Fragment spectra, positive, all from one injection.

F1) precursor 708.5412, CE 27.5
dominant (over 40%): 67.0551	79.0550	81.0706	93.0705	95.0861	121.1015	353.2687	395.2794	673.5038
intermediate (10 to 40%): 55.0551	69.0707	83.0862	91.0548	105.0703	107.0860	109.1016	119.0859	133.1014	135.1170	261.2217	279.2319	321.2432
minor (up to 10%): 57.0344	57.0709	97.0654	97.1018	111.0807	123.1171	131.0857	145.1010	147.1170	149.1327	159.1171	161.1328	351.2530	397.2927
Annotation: Ion C41H74NO8+, likely [M+NH4]+ of C41H70O8; structure open. Confidence 0.97.

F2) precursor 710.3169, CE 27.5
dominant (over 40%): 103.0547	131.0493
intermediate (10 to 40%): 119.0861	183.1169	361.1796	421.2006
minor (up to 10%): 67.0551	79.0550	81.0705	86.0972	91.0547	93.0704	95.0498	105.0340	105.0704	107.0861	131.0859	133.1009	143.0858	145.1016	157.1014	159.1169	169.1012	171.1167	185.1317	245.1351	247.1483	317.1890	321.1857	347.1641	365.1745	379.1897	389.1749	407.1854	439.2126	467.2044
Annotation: Ion C38H48NO12+, likely [M+NH4]+ of C38H44O12; structure open. Class: Prenol lipids. Confidence 0.98.

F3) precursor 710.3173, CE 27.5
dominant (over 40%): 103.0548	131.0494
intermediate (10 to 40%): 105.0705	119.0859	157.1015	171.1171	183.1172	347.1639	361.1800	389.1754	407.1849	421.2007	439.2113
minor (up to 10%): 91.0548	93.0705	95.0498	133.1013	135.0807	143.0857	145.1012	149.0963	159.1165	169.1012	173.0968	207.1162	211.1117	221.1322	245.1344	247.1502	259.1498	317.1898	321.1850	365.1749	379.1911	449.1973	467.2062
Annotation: Ion C38H48NO12+, likely [M+NH4]+ of C38H44O12; structure open. Confidence 0.98.

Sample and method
Study organism: Melia azedarach
Mass spectrometer: Q Exactive
Title: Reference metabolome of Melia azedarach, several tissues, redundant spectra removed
